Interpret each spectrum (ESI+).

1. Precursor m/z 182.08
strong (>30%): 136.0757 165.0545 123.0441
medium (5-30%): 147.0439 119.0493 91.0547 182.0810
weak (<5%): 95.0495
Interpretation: Neutral formula C9H11NO3 ([M+H]+); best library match Tyrosine, SMILES NC(Cc1ccc(O)cc1)C(=O)O. Observed at 0.5 min.
Fragment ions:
- m/z 182.0810 C9H12NO3+ precursor
- m/z 165.0545 C9H9O3+
- m/z 147.0439 C9H7O2+
- m/z 136.0757 C8H10NO+
- m/z 123.0441 C7H7O2+
- m/z 119.0493 C8H7O+
- m/z 95.0495 C6H7O+
- m/z 91.0547 C7H7+

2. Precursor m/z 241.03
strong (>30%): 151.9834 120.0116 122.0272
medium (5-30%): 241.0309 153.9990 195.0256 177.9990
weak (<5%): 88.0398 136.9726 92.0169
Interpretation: Putatively Cystine (C6H12N2O4S2, [M+H]+): NC(CSSCC(N)C(=O)O)C(=O)O. Class: Organic acids and derivatives > Carboxylic acids and derivatives. Observed at 0.6 min.
Fragment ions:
- m/z 241.0309 C6H13N2O4S2+ precursor
- m/z 195.0256 C5H11N2O2S2+
- m/z 177.9990 C5H8NO2S2+
- m/z 153.9990 C3H8NO2S2+
- m/z 151.9834 C3H6NO2S2+
- m/z 136.9726 C3H5O2S2+
- m/z 122.0272 C3H8NO2S+
- m/z 120.0116 C3H6NO2S+
- m/z 92.0169 C2H6NOS+
- m/z 88.0398 C3H6NO2+

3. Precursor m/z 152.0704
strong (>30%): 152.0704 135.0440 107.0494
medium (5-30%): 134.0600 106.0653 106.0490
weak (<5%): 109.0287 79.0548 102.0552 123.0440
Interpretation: Putatively Norepinephrine (C8H11NO3, [M+H-H2O]+): NCC(O)c1ccc(O)c(O)c1. Observed at 0.6 min.
Fragment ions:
- m/z 152.0704 C8H10NO2+ precursor
- m/z 135.0440 C8H7O2+
- m/z 134.0600 C8H8NO+
- m/z 123.0440 C7H7O2+
- m/z 109.0287 C6H5O2+
- m/z 107.0494 C7H7O+
- m/z 106.0653 C7H8N+
- m/z 102.0552 C4H8NO2+
- m/z 79.0548 C6H7+

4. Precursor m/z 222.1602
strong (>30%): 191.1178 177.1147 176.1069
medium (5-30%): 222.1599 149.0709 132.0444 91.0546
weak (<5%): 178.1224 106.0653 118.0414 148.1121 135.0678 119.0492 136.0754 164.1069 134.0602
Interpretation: [M+H]+ of Procarbazine (C12H19N3O); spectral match. CNNCc1ccc(C(=O)NC(C)C)cc1. Observed at 1.7 min.
Fragment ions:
- m/z 222.1599 C12H20N3O+ precursor
- m/z 191.1178 C11H15N2O+
- m/z 178.1224 C11H16NO+
- m/z 176.1069 C11H14NO+
- m/z 149.0709 C8H9N2O+
- m/z 148.1121 C10H14N+
- m/z 136.0754 C8H10NO+
- m/z 134.0602 C8H8NO+
- m/z 119.0492 C8H7O+
- m/z 106.0653 C7H8N+
- m/z 91.0546 C7H7+ benzyl/tropylium

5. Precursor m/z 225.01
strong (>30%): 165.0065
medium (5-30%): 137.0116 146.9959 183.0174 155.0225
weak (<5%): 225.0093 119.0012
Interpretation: Putatively Mafenide (C7H10N2O2S, [M+K]+): NCc1ccc(S(N)(=O)=O)cc1. Observed at 2.0 min.
Fragment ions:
- m/z 225.0093 C7H10KN2O2S+ precursor
- m/z 165.0065 C5H6KN2O2+
- m/z 155.0225 C4H8KN2O2+
- m/z 146.9959 C5H4KN2O+
- m/z 137.0116 C4H6KN2O+
- m/z 119.0012 C4H4KN2+

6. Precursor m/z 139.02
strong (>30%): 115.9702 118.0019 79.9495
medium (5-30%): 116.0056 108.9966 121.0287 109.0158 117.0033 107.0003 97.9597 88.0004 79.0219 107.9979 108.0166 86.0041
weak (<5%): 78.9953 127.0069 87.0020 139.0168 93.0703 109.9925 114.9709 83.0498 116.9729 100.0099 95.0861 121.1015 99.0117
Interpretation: No confident match or formula. Observed at 2.1 min.

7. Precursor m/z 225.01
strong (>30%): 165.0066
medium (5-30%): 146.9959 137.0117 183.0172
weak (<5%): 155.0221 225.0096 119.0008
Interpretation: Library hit: Mafenide; C7H10N2O2S; [M+K]+; NCc1ccc(S(N)(=O)=O)cc1. Belongs to Benzenoids / Benzene and substituted derivatives. Observed at 2.5 min.
Fragment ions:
- m/z 225.0096 C7H10KN2O2S+ precursor
- m/z 165.0066 C5H6KN2O2+
- m/z 155.0221 C4H8KN2O2+
- m/z 146.9959 C5H4KN2O+
- m/z 137.0117 C4H6KN2O+
- m/z 119.0008 C4H4KN2+

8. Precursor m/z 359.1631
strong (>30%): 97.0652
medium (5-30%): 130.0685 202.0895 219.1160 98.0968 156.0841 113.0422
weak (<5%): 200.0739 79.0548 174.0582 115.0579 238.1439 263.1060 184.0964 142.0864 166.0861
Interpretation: Cilastatin, C16H26N2O5S, [M+H]+, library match (level 2). SMILES CC1(C)CC1C(=O)NC(=CCCCCSCC(N)C(=O)O)C(=O)O The spectrum does not separate it from CC1(C)CC1C(=O)N=C(CCCCCSCC(N)C(=O)O)C(=O)O. (Carboxylic acids and derivatives). Observed at 3.0 min.
Fragment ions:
- m/z 263.1060 C10H19N2O4S+
- m/z 238.1439 C13H20NO3+
- m/z 219.1160 C9H19N2O2S+
- m/z 202.0895 C9H16NO2S+
- m/z 200.0739 C9H14NO2S+
- m/z 184.0964 C9H14NO3+
- m/z 174.0582 C7H12NO2S+
- m/z 166.0861 C9H12NO2+
- m/z 156.0841 C8H14NS+
- m/z 142.0864 C7H12NO2+
- m/z 130.0685 C6H12NS+
- m/z 115.0579 C6H11S+
- m/z 113.0422 C6H9S+
- m/z 98.0968 C6H12N+
- m/z 97.0652 C6H9O+
- m/z 79.0548 C6H7+

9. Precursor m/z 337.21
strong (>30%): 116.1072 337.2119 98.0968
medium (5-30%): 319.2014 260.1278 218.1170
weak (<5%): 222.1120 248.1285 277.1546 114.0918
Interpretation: Acebutolol, C18H28N2O4, [M+H]+, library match (level 2). SMILES CCCC(=O)Nc1ccc(OCC(O)CNC(C)C)c(C(C)=O)c1. Observed at 3.2 min.
Fragment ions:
- m/z 337.2119 C18H29N2O4+ precursor
- m/z 319.2014 C18H27N2O3+
- m/z 277.1546 C15H21N2O3+
- m/z 260.1278 C15H18NO3+
- m/z 248.1285 C14H18NO3+
- m/z 222.1120 C12H16NO3+ (piece *Oc1ccc(NC(=O)CCC)cc1C(C)=O)
- m/z 218.1170 C13H16NO2+
- m/z 116.1072 C6H14NO+ (piece *CC(O)CNC(C)C)
- m/z 114.0918 C6H12NO+
- m/z 98.0968 C6H12N+

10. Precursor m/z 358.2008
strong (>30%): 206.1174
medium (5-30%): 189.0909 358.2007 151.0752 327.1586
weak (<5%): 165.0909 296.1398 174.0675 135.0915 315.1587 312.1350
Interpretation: [M+H]+, C21H27NO4, COc1ccc(CC2c3cc(OC)c(OC)cc3CCN2C)cc1OC, Laudanosine [level 2]. Compound class: Isoquinolines and derivatives. Observed at 3.5 min.
Fragment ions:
- m/z 358.2007 C21H28NO4+ precursor
- m/z 327.1586 C20H23O4+
- m/z 315.1587 C19H23O4+
- m/z 206.1174 C12H16NO2+ (piece *C1c2cc(OC)c(OC)cc2CCN1C)
- m/z 189.0909 C12H13O2+
- m/z 165.0909 C10H13O2+
- m/z 151.0752 C9H11O2+ (piece *Cc1ccc(OC)c(OC)c1)

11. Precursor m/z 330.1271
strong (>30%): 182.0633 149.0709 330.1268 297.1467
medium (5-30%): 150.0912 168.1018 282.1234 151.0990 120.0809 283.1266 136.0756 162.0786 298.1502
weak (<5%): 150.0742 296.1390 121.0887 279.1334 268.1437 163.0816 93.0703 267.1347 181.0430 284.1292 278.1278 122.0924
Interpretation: Level 2: Ufiprazole | C17H19N3O2S | [M+H]+ | COc1ccc2nc(SCc3ncc(C)c(OC)c3C)[nH]c2c1. Belongs to Organoheterocyclic compounds > Benzimidazoles. Observed at 3.9 min.
Fragment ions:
- m/z 330.1268 C17H20N3O2S+ precursor
- m/z 297.1467 C17H19N3O2+•
- m/z 182.0633 C9H12NOS+ (piece *SCc1ncc(C)c(OC)c1C)
- m/z 168.1018 C9H14NO2+
- m/z 151.0990 C9H13NO+•
- m/z 150.0912 C9H12NO+ (piece *Cc1ncc(C)c(OC)c1C)
- m/z 149.0709 C8H9N2O+ (piece *c1nc2ccc(OC)cc2[nH]1)
- m/z 136.0756 C8H10NO+ (piece *c1ncc(C)c(OC)c1C)
- m/z 120.0809 C8H10N+

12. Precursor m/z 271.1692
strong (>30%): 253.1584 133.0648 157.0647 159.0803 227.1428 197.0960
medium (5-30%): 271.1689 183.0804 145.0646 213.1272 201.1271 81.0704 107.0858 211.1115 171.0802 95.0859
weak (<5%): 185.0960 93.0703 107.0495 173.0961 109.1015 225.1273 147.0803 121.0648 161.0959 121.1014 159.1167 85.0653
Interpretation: [M+H-H2O]+ of Estriol (C18H24O3); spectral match. CC12CCC3c4ccc(O)cc4CCC3C1CC(O)C2O. Belongs to Lipids and lipid-like molecules / Steroids and steroid derivatives. Observed at 4.0 min.
Fragment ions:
- m/z 271.1689 C18H23O2+ precursor
- m/z 253.1584 C18H21O+
- m/z 227.1428 C16H19O+
- m/z 225.1273 C16H17O+
- m/z 213.1272 C15H17O+
- m/z 211.1115 C15H15O+
- m/z 201.1271 C14H17O+
- m/z 197.0960 C14H13O+
- m/z 185.0960 C13H13O+
- m/z 183.0804 C13H11O+
- m/z 173.0961 C12H13O+
- m/z 171.0802 C12H11O+
- m/z 161.0959 C11H13O+
- m/z 159.1167 C12H15+
- m/z 159.0803 C11H11O+
- m/z 157.0647 C11H9O+
- m/z 147.0803 C10H11O+
- m/z 145.0646 C10H9O+
- m/z 133.0648 C9H9O+
- m/z 121.1014 C9H13+
- m/z 121.0648 C8H9O+
- m/z 109.1015 C8H13+
- m/z 107.0858 C8H11+
- m/z 107.0495 C7H7O+
- m/z 95.0859 C7H11+
- m/z 93.0703 C7H9+
- m/z 85.0653 C5H9O+
- m/z 81.0704 C6H9+

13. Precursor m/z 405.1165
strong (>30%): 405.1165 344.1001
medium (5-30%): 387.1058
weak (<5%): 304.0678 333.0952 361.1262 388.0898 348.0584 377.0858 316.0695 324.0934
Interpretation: Neutral formula C19H15F3N4O3 ([M+H]+); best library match Tosufloxacin, SMILES NC1CCN(c2nc3c(cc2F)c(=O)c(C(=O)O)cn3-c2ccc(F)cc2F)C1. Observed at 4.2 min.
Fragment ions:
- m/z 405.1165 C19H16F3N4O3+ precursor
- m/z 388.0898 C19H13F3N3O3+
- m/z 387.1058 C19H14F3N4O2+
- m/z 377.0858 C17H12F3N4O3+
- m/z 361.1262 C18H16F3N4O+
- m/z 344.1001 C18H13F3N3O+
- m/z 324.0934 C18H12F2N3O+

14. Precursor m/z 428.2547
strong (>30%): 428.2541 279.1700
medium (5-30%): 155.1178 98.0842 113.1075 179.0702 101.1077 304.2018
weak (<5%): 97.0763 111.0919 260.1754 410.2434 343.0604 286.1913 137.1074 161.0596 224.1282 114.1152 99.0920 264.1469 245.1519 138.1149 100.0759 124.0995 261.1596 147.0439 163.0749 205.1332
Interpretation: Level 2: Ranolazine | C24H33N3O4 | [M+H]+ | COc1ccccc1OCC(O)CN1CCN(CC(O)=Nc2c(C)cccc2C)CC1. (Phenol ethers). Observed at 4.2 min.
Fragment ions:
- m/z 428.2541 C24H34N3O4+ precursor
- m/z 410.2434 C24H32N3O3+
- m/z 304.2018 C17H26N3O2+ (piece *CC(O)CN1CCN(CC(O)=Nc2c(C)cccc2C)CC1)
- m/z 286.1913 C17H24N3O+
- m/z 279.1700 C15H23N2O3+ (piece *CN1CCN(CC(O)COc2ccccc2OC)CC1)
- m/z 261.1596 C15H21N2O2+
- m/z 260.1754 C15H22N3O+ (piece *CN1CCN(CC(O)=Nc2c(C)cccc2C)CC1)
- m/z 224.1282 C12H18NO3+
- m/z 179.0702 C10H11O3+
- m/z 163.0749 C10H11O2+
- m/z 161.0596 C10H9O2+
- m/z 155.1178 C8H15N2O+
- m/z 137.1074 C8H13N2+
- m/z 113.1075 C6H13N2+
- m/z 111.0919 C6H11N2+
- m/z 101.1077 C5H13N2+
- m/z 100.0759 C5H10NO+
- m/z 99.0920 C5H11N2+
- m/z 97.0763 C5H9N2+

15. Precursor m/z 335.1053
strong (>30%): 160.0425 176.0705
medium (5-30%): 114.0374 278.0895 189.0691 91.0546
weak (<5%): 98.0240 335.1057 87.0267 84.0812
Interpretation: Level 2: Penicillin G | C16H18N2O4S | [M+H]+ | CC1(C)SC2C(NC(=O)Cc3ccccc3)C(=O)N2C1C(=O)O. Compound class: Organic acids and derivatives > Carboxylic acids and derivatives. Observed at 4.3 min.
Fragment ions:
- m/z 335.1057 C16H19N2O4S+ precursor
- m/z 176.0705 C10H10NO2+
- m/z 160.0425 C6H10NO2S+
- m/z 114.0374 C5H8NS+
- m/z 98.0240 C4H4NO2+
- m/z 91.0546 C7H7+ benzyl/tropylium
- m/z 87.0267 C4H7S+

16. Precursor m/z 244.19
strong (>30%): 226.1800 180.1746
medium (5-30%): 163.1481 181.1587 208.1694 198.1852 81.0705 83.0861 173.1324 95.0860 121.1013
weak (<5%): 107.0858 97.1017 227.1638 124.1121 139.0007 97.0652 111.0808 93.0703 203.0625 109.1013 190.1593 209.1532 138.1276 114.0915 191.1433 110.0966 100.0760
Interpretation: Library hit: N-Undecanoylglycine; C13H25NO3; [M+H]+; C(C)CCCCCCCCC(=O)NCC(=O)O. Chain, branch and double-bond positions are not determined. Belongs to Organic acids and derivatives / Carboxylic acids and derivatives. Observed at 4.7 min.
Fragment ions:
- m/z 226.1800 C13H24NO2+
- m/z 198.1852 C12H24NO+
- m/z 181.1587 C12H21O+
- m/z 180.1746 C12H22N+
- m/z 173.1324 C13H17+
- m/z 163.1481 C12H19+
- m/z 121.1013 C9H13+
- m/z 111.0808 C7H11O+
- m/z 107.0858 C8H11+
- m/z 97.1017 C7H13+
- m/z 95.0860 C7H11+
- m/z 83.0861 C6H11+
- m/z 81.0705 C6H9+

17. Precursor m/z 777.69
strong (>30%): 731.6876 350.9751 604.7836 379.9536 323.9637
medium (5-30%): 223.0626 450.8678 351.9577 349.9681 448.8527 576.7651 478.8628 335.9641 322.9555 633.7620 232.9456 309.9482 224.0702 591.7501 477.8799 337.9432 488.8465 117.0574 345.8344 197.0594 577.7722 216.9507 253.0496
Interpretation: [M+H]+, C15H11I4NO4, NC(Cc1cc(I)c(Oc2cc(I)c(O)c(I)c2)c(I)c1)C(=O)O, Thyroxine [level 2]. Observed at 4.7 min.

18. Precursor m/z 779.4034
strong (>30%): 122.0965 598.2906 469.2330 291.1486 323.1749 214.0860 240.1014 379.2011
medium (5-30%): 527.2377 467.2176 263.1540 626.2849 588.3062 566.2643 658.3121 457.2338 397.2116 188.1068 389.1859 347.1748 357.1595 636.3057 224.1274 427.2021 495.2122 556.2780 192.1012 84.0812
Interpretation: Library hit: Vinorelbine; C45H54N4O8; [M+H]+; COC(=O)C1(c2cc3c(cc2OC)N(C)C2C(O)(C(=O)OC)C(OC(C)=O)C4(CC)C=CCN5CCC32C54)CC2C=C(CC)CN(Cc3c1[nH]c1ccccc31)C2. Observed at 4.7 min.
Fragment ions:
- m/z 658.3121 C37H44N3O8+
- m/z 636.3057 C38H42N3O6+
- m/z 626.2849 C36H40N3O7+
- m/z 598.2906 C35H40N3O6+
- m/z 588.3062 C34H42N3O6+
- m/z 566.2643 C34H36N3O5+
- m/z 527.2377 C28H35N2O8+
- m/z 495.2122 C27H31N2O7+
- m/z 469.2330 C26H33N2O6+
- m/z 467.2176 C26H31N2O6+
- m/z 457.2338 C25H33N2O6+
- m/z 427.2021 C27H27N2O3+
- m/z 397.2116 C23H29N2O4+
- m/z 389.1859 C24H25N2O3+
- m/z 379.2011 C23H27N2O3+
- m/z 357.1595 C23H21N2O2+
- m/z 347.1748 C22H23N2O2+
- m/z 323.1749 C20H23N2O2+ (piece *C1(C(=O)OC)CC2C=C(CC)CN(Cc3c1[nH]c1ccccc31)C2)
- m/z 291.1486 C19H19N2O+
- m/z 263.1540 C18H19N2+
- m/z 240.1014 C15H14NO2+
- m/z 224.1274 C12H18NO3+
- m/z 214.0860 C13H12NO2+
- m/z 192.1012 C11H14NO2+
- m/z 188.1068 C12H14NO+
- m/z 122.0965 C8H12N+
- m/z 84.0812 C5H10N+

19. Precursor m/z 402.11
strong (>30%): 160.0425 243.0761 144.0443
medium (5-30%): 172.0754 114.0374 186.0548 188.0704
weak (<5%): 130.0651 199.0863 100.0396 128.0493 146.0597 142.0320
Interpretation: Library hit: oxacillin; C19H19N3O5S; [M+H]+; Cc1onc(-c2ccccc2)c1C(=O)NC1C(=O)N2C1SC(C)(C)C2C(=O)O. Observed at 4.8 min.
Fragment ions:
- m/z 243.0761 C13H11N2O3+
- m/z 199.0863 C12H11N2O+
- m/z 188.0704 C11H10NO2+ (piece *C(=O)c1c(-c2ccccc2)noc1C)
- m/z 172.0754 C11H10NO+
- m/z 160.0425 C6H10NO2S+
- m/z 144.0443 C9H6NO+
- m/z 142.0320 C6H8NOS+
- m/z 130.0651 C9H8N+
- m/z 128.0493 C9H6N+
- m/z 114.0374 C5H8NS+
- m/z 100.0396 C4H6NO2+

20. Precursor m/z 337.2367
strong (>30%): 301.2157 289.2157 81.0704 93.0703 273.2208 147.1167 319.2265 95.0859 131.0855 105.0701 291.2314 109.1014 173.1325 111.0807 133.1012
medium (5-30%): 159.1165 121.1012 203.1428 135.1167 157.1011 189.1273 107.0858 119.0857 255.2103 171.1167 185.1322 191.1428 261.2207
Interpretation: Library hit: alprostadil; C20H34O5; [M+H-H2O]+; CCCCCC(O)C=CC1C(O)CC(=O)C1CCCCCCC(=O)O. Belongs to Fatty Acyls. Observed at 4.9 min.
Fragment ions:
- m/z 319.2265 C20H31O3+
- m/z 301.2157 C20H29O2+
- m/z 291.2314 C19H31O2+
- m/z 289.2157 C19H29O2+
- m/z 273.2208 C19H29O+
- m/z 261.2207 C18H29O+
- m/z 255.2103 C19H27+
- m/z 203.1428 C14H19O+
- m/z 191.1428 C13H19O+
- m/z 189.1273 C13H17O+
- m/z 185.1322 C14H17+
- m/z 173.1325 C13H17+
- m/z 171.1167 C13H15+
- m/z 159.1165 C12H15+
- m/z 157.1011 C12H13+
- m/z 147.1167 C11H15+
- m/z 135.1167 C10H15+
- m/z 133.1012 C10H13+
- m/z 131.0855 C10H11+
- m/z 121.1012 C9H13+
- m/z 119.0857 C9H11+
- m/z 111.0807 C7H11O+
- m/z 109.1014 C8H13+
- m/z 107.0858 C8H11+
- m/z 105.0701 C8H9+
- m/z 95.0859 C7H11+
- m/z 93.0703 C7H9+
- m/z 81.0704 C6H9+

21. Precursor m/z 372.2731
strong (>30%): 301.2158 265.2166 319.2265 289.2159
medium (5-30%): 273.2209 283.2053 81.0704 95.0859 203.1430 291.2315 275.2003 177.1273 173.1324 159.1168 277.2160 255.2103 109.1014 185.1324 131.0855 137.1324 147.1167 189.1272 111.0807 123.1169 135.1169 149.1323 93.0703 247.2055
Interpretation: C20H34O5, [M+NH4]+: alprostadil or an isomer (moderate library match). CCCCCC(O)C=CC1C(O)CC(=O)C1CCCCCCC(=O)O. (Lipids and lipid-like molecules / Fatty Acyls). Observed at 4.9 min.
Fragment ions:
- m/z 319.2265 C20H31O3+
- m/z 301.2158 C20H29O2+
- m/z 291.2315 C19H31O2+
- m/z 289.2159 C19H29O2+
- m/z 283.2053 C20H27O+
- m/z 277.2160 C18H29O2+
- m/z 275.2003 C18H27O2+
- m/z 273.2209 C19H29O+
- m/z 265.2166 C17H29O2+
- m/z 255.2103 C19H27+
- m/z 203.1430 C14H19O+
- m/z 189.1272 C13H17O+
- m/z 185.1324 C14H17+
- m/z 177.1273 C12H17O+
- m/z 173.1324 C13H17+
- m/z 159.1168 C12H15+
- m/z 135.1169 C10H15+
- m/z 131.0855 C10H11+
- m/z 123.1169 C9H15+
- m/z 111.0807 C7H11O+
- m/z 109.1014 C8H13+
- m/z 95.0859 C7H11+
- m/z 93.0703 C7H9+
- m/z 81.0704 C6H9+

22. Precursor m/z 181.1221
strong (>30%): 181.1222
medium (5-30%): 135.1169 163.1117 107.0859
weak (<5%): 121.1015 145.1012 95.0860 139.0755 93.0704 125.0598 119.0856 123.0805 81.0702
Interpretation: Dihydroactinidiolide, C11H16O2, [M+H]+, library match (level 2). SMILES CC1(C)CCCC2(C)OC(=O)C=C12. Observed at 5.0 min.
Fragment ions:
- m/z 181.1222 C11H17O2+ precursor
- m/z 163.1117 C11H15O+
- m/z 145.1012 C11H13+
- m/z 139.0755 C8H11O2+
- m/z 135.1169 C10H15+
- m/z 125.0598 C7H9O2+
- m/z 123.0805 C8H11O+
- m/z 121.1015 C9H13+
- m/z 119.0856 C9H11+
- m/z 107.0859 C8H11+
- m/z 95.0860 C7H11+
- m/z 93.0704 C7H9+
- m/z 81.0702 C6H9+

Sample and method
Acquired on: Q Exactive
Sample metadata: run type: standard; dose: 10 uM; material: mixture of 137 standard compounds; method: Q Exactive
Project: 137 Standarts QE No Background
Accession: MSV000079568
